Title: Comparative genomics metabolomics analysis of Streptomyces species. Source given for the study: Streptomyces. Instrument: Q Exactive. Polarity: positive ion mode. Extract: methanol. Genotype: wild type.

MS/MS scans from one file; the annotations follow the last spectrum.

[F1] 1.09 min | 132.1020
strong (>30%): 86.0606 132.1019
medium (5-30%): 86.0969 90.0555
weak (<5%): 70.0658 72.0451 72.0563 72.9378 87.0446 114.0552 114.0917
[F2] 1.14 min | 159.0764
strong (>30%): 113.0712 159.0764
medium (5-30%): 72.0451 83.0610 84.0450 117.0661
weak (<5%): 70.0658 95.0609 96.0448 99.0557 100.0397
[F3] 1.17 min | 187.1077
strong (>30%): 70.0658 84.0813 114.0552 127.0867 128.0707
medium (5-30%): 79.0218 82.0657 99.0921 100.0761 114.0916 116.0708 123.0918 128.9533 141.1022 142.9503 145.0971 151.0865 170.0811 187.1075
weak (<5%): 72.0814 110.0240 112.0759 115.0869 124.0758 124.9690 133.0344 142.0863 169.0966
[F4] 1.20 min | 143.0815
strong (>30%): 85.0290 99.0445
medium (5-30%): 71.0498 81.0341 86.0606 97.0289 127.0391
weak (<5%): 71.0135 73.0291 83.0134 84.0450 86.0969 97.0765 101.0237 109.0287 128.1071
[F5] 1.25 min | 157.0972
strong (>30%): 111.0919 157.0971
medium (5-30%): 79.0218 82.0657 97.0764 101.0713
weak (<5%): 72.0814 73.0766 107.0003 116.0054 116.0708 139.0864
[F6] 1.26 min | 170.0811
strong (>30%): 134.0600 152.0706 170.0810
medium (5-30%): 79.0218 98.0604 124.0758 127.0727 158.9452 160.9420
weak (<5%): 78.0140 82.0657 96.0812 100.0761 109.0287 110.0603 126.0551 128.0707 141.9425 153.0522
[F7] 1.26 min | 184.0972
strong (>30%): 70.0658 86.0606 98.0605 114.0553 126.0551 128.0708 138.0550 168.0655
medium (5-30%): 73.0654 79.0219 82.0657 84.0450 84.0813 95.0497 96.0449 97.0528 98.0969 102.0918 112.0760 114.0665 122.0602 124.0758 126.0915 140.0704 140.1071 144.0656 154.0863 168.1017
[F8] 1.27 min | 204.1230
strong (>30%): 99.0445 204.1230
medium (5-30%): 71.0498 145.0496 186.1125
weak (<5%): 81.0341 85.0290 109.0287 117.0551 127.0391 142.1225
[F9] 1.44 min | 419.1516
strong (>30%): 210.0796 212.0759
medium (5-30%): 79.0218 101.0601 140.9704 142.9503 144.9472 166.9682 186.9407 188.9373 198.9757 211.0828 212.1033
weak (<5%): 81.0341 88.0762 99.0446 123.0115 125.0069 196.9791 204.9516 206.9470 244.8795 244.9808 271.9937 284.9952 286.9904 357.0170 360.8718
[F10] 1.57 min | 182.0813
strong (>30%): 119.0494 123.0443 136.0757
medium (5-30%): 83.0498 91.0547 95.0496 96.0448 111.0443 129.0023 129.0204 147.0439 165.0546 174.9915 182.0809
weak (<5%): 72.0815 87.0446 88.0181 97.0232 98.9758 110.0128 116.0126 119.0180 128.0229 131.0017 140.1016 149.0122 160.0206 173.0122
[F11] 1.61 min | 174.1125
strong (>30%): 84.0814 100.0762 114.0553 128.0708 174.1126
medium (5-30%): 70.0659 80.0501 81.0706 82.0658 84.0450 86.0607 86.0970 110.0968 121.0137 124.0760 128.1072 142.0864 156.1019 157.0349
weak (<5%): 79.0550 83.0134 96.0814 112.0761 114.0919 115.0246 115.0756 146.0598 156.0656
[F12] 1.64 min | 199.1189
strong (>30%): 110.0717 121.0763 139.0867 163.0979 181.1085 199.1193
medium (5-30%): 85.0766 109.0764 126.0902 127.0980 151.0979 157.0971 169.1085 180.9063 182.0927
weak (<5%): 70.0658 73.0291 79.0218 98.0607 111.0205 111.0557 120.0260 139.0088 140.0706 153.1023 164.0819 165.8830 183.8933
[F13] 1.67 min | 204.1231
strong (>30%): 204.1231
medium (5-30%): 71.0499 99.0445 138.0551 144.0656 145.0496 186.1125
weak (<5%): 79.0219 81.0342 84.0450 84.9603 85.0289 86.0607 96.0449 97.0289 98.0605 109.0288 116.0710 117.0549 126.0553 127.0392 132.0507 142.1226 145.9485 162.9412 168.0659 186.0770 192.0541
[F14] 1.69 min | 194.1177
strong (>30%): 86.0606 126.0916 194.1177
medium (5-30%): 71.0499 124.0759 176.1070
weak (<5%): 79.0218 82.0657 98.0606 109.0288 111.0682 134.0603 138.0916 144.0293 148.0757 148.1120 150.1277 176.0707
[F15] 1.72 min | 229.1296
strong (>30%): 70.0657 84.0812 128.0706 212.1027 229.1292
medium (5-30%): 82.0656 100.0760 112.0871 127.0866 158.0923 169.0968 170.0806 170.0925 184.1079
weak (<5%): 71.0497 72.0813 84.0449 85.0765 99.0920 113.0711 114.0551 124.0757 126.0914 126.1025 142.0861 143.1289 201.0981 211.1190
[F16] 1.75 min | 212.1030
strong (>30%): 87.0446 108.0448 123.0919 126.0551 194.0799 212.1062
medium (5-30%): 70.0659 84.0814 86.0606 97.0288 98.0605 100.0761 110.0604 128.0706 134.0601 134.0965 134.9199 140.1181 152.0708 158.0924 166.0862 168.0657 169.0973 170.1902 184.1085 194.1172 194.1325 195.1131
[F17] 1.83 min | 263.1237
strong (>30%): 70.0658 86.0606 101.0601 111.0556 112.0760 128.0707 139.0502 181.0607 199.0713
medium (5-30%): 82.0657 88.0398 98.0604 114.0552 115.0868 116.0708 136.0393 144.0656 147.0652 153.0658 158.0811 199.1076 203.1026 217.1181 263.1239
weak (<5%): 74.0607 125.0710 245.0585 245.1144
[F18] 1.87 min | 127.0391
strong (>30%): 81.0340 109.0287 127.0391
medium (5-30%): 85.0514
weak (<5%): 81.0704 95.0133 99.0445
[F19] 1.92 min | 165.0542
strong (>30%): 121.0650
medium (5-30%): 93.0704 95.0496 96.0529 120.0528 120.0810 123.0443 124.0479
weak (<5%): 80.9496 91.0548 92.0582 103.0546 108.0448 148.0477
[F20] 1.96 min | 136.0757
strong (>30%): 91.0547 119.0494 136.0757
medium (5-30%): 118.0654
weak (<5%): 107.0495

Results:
F1 (132.1020): Likely formula C6H13NO2 ([M+H]+, ion C6H14NO2+).
Candidates for C6H13NO2 [M+H]+, with the chance of each: 0.06 2-(propan-2-ylamino)propanoic acid, CC(C)NC(C)C(=O)O; 0.05 Leucine, CC(C)CC(N)C(=O)O; 0.04 Isoleucine, CCC(C)C(N)C(=O)O; 0.85 not listed
Peak assignments: 132.1019: C6H14NO2+ precursor; 90.0555: C3H8NO2+ (C3H6 lost); 87.0446: C4H7O2+ (C2H7N lost); 86.0969: C5H12N+ (CH2O2 lost); 86.0606: C4H8NO+ (C2H6O lost); 70.0658: C4H8N+ (C2H6O2 lost)
F2 (159.0764): [M+H]+ of 5-hydroxyectoine (C6H10N2O3); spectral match. CC1=NC(C(=O)O)C(O)CN1. Class: Organic acids and derivatives > Carboxylic acids and derivatives.
Peak assignments: 159.0764: C6H11N2O3+ precursor; 117.0661: C4H9N2O2+ (C2H2O lost); 113.0712: C5H9N2O+ (CH2O2 lost); 100.0397: C4H6NO2+ (C2H5NO lost); 99.0557: C4H7N2O+ (C2H4O2 lost); 96.0448: C5H6NO+ (CH5NO2 lost); 95.0609: C5H7N2+ (CH2O2 + H2O lost); 84.0450: C4H6NO+ (C2H5NO2 lost); 83.0610: C4H7N2+ (C2H4O3 lost); 72.0451: C3H6NO+ (C3H5NO2 lost)
F3 (187.1077): Composition C8H15N2O3+; not identified further. Class: Carboxylic acids and derivatives. (p = 0.99).
Peak assignments: 187.1075: C8H15N2O3+ precursor; 170.0811: C8H12NO3+ (NH3 lost); 169.0966: C8H13N2O2+ (H2O lost); 151.0865: C8H11N2O+ (2 H2O lost); 145.0971: C6H13N2O2+ (C2H2O lost); 141.1022: C7H13N2O+ (CH2O2 lost); 128.0707: C6H10NO2+ (C2H5NO lost); 127.0867: C6H11N2O+ (C2H4O2 lost); 123.0918: C7H11N2+ (CH2O2 + H2O lost); 116.0708: C5H10NO2+ (C3H5NO lost); 114.0916: C6H12NO+ (C2H3NO2 lost); 114.0552: C5H8NO2+ (C3H7NO lost); 100.0761: C5H10NO+ (C3H5NO2 lost); 99.0921: C5H11N2+ (C3H4O3 lost); 84.0813: C5H10N+; 82.0657: C5H8N+; 70.0658: C4H8N+
F4 (143.0815): Composition C6H11N2O2+; not identified further.
Peak assignments: 99.0445: C5H7O2+ (CH4N2 lost); 97.0289: C5H5O2+ (CH6N2 lost); 86.0606: C4H8NO+ (C2H3NO lost); 85.0290: C4H5O2+ (C2H6N2 lost); 83.0134: C4H3O2+ (C2H8N2 lost); 81.0341: C5H5O+ (CH6N2O lost); 71.0498: C4H7O+ (C2H4N2O lost)
F5 (157.0972): Likely formula C7H12N2O2 ([M+H]+, ion C7H13N2O2+). Class: Carboxylic acids and derivatives. (p = 0.95).
Candidates for C7H12N2O2 [M+H]+, with the chance of each: 0.39 2-ethyl-1,4,5,6-tetrahydropyrimidine-6-carboxylic acid, CCC1=NCCC(C(=O)O)N1; 0.03 2-[(4-imino-3-methylbutan-2-ylidene)amino]acetic acid, CC(=NCC(=O)O)C(C)C=N; 0.58 not listed
Peak assignments: 157.0971: C7H13N2O2+ precursor; 111.0919: C6H11N2+ (CH2O2 lost); 101.0713: C4H9N2O+ (C3H4O lost); 97.0764: C5H9N2+ (C2H4O2 lost); 82.0657: C5H8N+ (C2H5NO2 lost)
F6 (170.0811): Composition C8H12NO3+; not identified further.
Peak assignments: 170.0810: C8H12NO3+ precursor; 152.0706: C8H10NO2+ (H2O lost); 134.0600: C8H8NO+ (2 H2O lost); 124.0758: C7H10NO+ (CH2O2 lost); 109.0287: C6H5O2+ (C2H7NO lost); 98.0604: C5H8NO+ (C3H4O2 lost)
F7 (184.0972): Composition C9H14NO3+; not identified further. (p = 0.99).
Peak assignments: 168.0655: C8H10NO3+ (CH4 lost); 154.0863: C8H12NO2+ (CH2O lost); 144.0656: C6H10NO3+ (C3H4 lost); 140.1071: C8H14NO+ (CO2 lost); 140.0704: C7H10NO2+ (C2H4O lost); 138.0550: C7H8NO2+ (C2H6O lost); 128.0708: C6H10NO2+ (C3H4O lost); 126.0915: C7H12NO+ (C2H2O2 lost); 126.0551: C6H8NO2+ (C3H6O lost); 124.0758: C7H10NO+ (C2H4O2 lost); 122.0602: C7H8NO+ (C2H6O2 lost); 114.0553: C5H8NO2+ (C4H6O lost); 112.0760: C6H10NO+ (C3H4O2 lost); 102.0918: C5H12NO+ (C4H2O2 lost); 98.0969: C6H12N+ (C3H2O3 lost); 98.0605: C5H8NO+ (C4H6O2 lost); 96.0449: C5H6NO+ (C4H8O2 lost); 95.0497: C6H7O+ (C3H7NO2 lost); 86.0606: C4H8NO+ (C5H6O2 lost); 84.0813: C5H10N+; 84.0450: C4H6NO+; 82.0657: C5H8N+; 73.0654: C4H9O+; 70.0658: C4H8N+
F8 (204.1230): Composition C9H18NO4+; not identified further.
Peak assignments: 204.1230: C9H18NO4+ precursor; 186.1125: C9H16NO3+ (H2O lost); 145.0496: C6H9O4+ (C3H9N lost); 127.0391: C6H7O3+ (C3H11NO lost); 109.0287: C6H5O2+ (C3H13NO2 lost); 99.0445: C5H7O2+; 85.0290: C4H5O2+; 71.0498: C4H7O+
F9 (419.1516): Composition C14H31N2O8S2+; not identified further. Class: Oxazinanes. (p = 0.97).
Peak assignments: 210.0796: C7H16NO4S+; 142.9503: C4HNOS2+•; 101.0601: C5H9O2+; 88.0762: C4H10NO+; 79.0218: C2H7OS+
F10 (182.0813): Level 3: C9H11NO3 | [M+H]+ | Tyrosine or isomer | NC(Cc1ccc(O)cc1)C(=O)O.
Peak assignments: 182.0809: C9H12NO3+ precursor; 165.0546: C9H9O3+ (NH3 lost); 147.0439: C9H7O2+ (H2O + NH3 lost); 136.0757: C8H10NO+ (CH2O2 lost); 123.0443: C7H7O2+ (C2H5NO lost); 119.0494: C8H7O+ (CH5NO2 lost); 95.0496: C6H7O+ (C3H5NO2 lost); 91.0547: C7H7+ (C2H5NO3 lost)
F11 (174.1125): Likely formula C8H15NO3 ([M+H]+, ion C8H16NO3+). (p = 0.92).
Candidates for C8H15NO3 [M+H]+, with the chance of each: 0.15 CC(=O)CC(C)NC(C)C(=O)O; 0.08 1-(2-hydroxyethylamino)cyclopentane-1-carboxylic acid, O=C(O)C1(NCCO)CCCC1; 0.06 N-acetyl-l-leucine, CC(=O)NC(CC(C)C)C(=O)O; 0.05 CC(O)C(NC1CCC1)C(=O)O (in silico); 0.66 not listed
Peak assignments: 174.1126: C8H16NO3+ precursor; 156.1019: C8H14NO2+ (H2O lost); 142.0864: C7H12NO2+ (CH4O lost); 128.1072: C7H14NO+ (CH2O2 lost); 128.0708: C6H10NO2+ (C2H6O lost); 124.0760: C7H10NO+ (CH6O2 lost); 115.0756: C6H11O2+ (C2H5NO lost); 114.0919: C6H12NO+ (C2H4O2 lost); 114.0553: C5H8NO2+ (C3H8O lost); 112.0761: C6H10NO+ (C2H6O2 lost); 110.0968: C7H12N+ (CH2O2 + H2O lost); 100.0762: C5H10NO+ (C3H6O2 lost); 96.0814: C6H10N+ (C2H6O3 lost); 86.0970: C5H12N+ (C3H4O3 lost); 86.0607: C4H8NO+ (C4H8O2 lost); 84.0814: C5H10N+ (C3H6O3 lost); 84.0450: C4H6NO+ (C4H10O2 lost); 83.0134: C4H3O2+ (C4H13NO lost); 82.0658: C5H8N+ (C3H8O3 lost); 81.0706: C6H9+ (C2H7NO3 lost); 80.0501: C5H6N+ (C3H10O3 lost); 79.0550: C6H7+ (C2H9NO3 lost); 70.0659: C4H8N+
F12 (199.1189): Composition C8H15N4O2+; not identified further.
Peak assignments: 199.1193: C8H15N4O2+ precursor; 182.0927: C8H12N3O2+ (NH3 lost); 181.1085: C8H13N4O+ (H2O lost); 169.1085: C7H13N4O+ (CH2O lost); 163.0979: C8H11N4+ (2 H2O lost); 157.0971: C7H13N2O2+ (CH2N2 lost); 151.0979: C7H11N4+ (CH4O2 lost); 139.0867: C7H11N2O+ (CH4N2O lost); 127.0980: C5H11N4+ (C3H4O2 lost); 121.0763: C7H9N2+ (CH6N2O2 lost); 110.0717: C5H8N3+ (C3H7NO2 lost); 109.0764: C6H9N2+ (C2H6N2O2 lost); 85.0766: C4H9N2+; 70.0658: C4H8N+
F13 (204.1231): Composition C9H18NO4+; not identified further. (p = 0.99).
Peak assignments: 204.1231: C9H18NO4+ precursor; 186.1125: C9H16NO3+ (H2O lost); 145.0496: C6H9O4+ (C3H9N lost); 144.0656: C6H10NO3+ (C3H8O lost); 138.0551: C7H8NO2+ (C2H10O2 lost); 127.0392: C6H7O3+ (C3H11NO lost); 126.0553: C6H8NO2+ (C3H10O2 lost); 117.0549: C5H9O3+ (C4H9NO lost); 109.0288: C6H5O2+ (C3H13NO2 lost); 99.0445: C5H7O2+; 98.0605: C5H8NO+; 97.0289: C5H5O2+; 96.0449: C5H6NO+; 86.0607: C4H8NO+; 85.0289: C4H5O2+; 84.0450: C4H6NO+; 81.0342: C5H5O+; 71.0499: C4H7O+
F14 (194.1177): Likely formula C11H15NO2 ([M+H]+, ion C11H16NO2+).
Peak assignments: 194.1177: C11H16NO2+ precursor; 176.1070: C11H14NO+ (H2O lost); 126.0916: C7H12NO+ (C4H4O lost); 124.0759: C7H10NO+ (C4H6O lost); 98.0606: C5H8NO+ (C6H8O lost); 86.0606: C4H8NO+; 71.0499: C4H7O+
F15 (229.1296): Likely formula C9H16N4O3 ([M+H]+, ion C9H17N4O3+). Class: Carboxylic acids and derivatives. (p = 0.77).
Peak assignments: 229.1292: C9H17N4O3+ precursor; 212.1027: C9H14N3O3+ (NH3 lost); 211.1190: C9H15N4O2+ (H2O lost); 184.1079: C8H14N3O2+ (CH3NO lost); 170.0925: C7H12N3O2+ (C2H5NO lost); 170.0806: C8H12NO3+ (CH5N3 lost); 169.0968: C8H13N2O2+ (CH4N2O lost); 158.0923: C6H12N3O2+ (C3H5NO lost); 143.1289: C6H15N4+ (C3H2O3 lost); 128.0706: C6H10NO2+; 127.0866: C6H11N2O+; 114.0551: C5H8NO2+; 113.0711: C5H9N2O+; 112.0871: C5H10N3+; 100.0760: C5H10NO+; 99.0920: C5H11N2+; 85.0765: C4H9N2+; 84.0812: C5H10N+; 82.0656: C5H8N+; 70.0657: C4H8N+
F16 (212.1030): Composition C9H14N3O3+; not identified further.
Peak assignments: 184.1085: C8H14N3O2+ (CO lost); 169.0973: C8H13N2O2+ (HNCO lost); 168.0657: C8H10NO3+ (CH4N2 lost); 158.0924: C6H12N3O2+ (C3H2O lost); 152.0708: C8H10NO2+ (CH4N2O lost); 140.1181: C7H14N3+ (C2O3 lost); 134.0601: C8H8NO+ (CH6N2O2 lost); 128.0706: C6H10NO2+ (C3H4N2O lost); 126.0551: C6H8NO2+ (C3H6N2O lost); 123.0919: C7H11N2+ (C2H3NO3 lost); 110.0604: C6H8NO+; 108.0448: C6H6NO+; 100.0761: C5H10NO+; 98.0605: C5H8NO+; 97.0288: C5H5O2+; 87.0446: C4H7O2+; 86.0606: C4H8NO+; 84.0814: C5H10N+; 70.0659: C4H8N+
F17 (263.1237): Likely formula C10H18N2O6 ([M+H]+, ion C10H19N2O6+). Class: Carboxylic acids and derivatives.
Peak assignments: 263.1239: C10H19N2O6+ precursor; 245.1144: C10H17N2O5+ (H2O lost); 217.1181: C9H17N2O4+ (CH2O2 lost); 203.1026: C8H15N2O4+ (C2H4O2 lost); 199.1076: C9H15N2O3+ (CH2O2 + H2O lost); 199.0713: C8H11N2O4+ (C2H8O2 lost); 181.0607: C8H9N2O3+ (C2H10O3 lost); 158.0811: C7H12NO3+; 153.0658: C7H9N2O2+; 147.0652: C6H11O4+; 144.0656: C6H10NO3+; 139.0502: C6H7N2O2+; 136.0393: C7H6NO2+; 128.0707: C6H10NO2+; 116.0708: C5H10NO2+; 115.0868: C5H11N2O+; 114.0552: C5H8NO2+; 112.0760: C6H10NO+; 111.0556: C5H7N2O+; 101.0601: C5H9O2+; 98.0604: C5H8NO+; 88.0398: C3H6NO2+; 86.0606: C4H8NO+; 82.0657: C5H8N+; 74.0607: C3H8NO+; 70.0658: C4H8N+
F18 (127.0391): Composition C6H7O3+; not identified further. (p = 1.00).
Peak assignments: 127.0391: C6H7O3+ precursor; 109.0287: C6H5O2+ (H2O lost); 81.0340: C5H5O+ (CH2O2 lost)
F19 (165.0542): Composition C9H9O3+; not identified further.
Peak assignments: 123.0443: C7H7O2+ (C2H2O lost); 121.0650: C8H9O+ (CO2 lost); 103.0546: C8H7+ (CH2O3 lost); 95.0496: C6H7O+ (C3H2O2 lost); 93.0704: C7H9+ (C2O3 lost); 91.0548: C7H7+ (C2H2O3 lost)
F20 (136.0757): Composition C8H10NO+; not identified further. May be an in-source fragment.
Peak assignments: 136.0757: C8H10NO+ precursor; 119.0494: C8H7O+ (NH3 lost); 118.0654: C8H8N+ (H2O lost); 91.0547: C7H7+ (CH3NO lost)
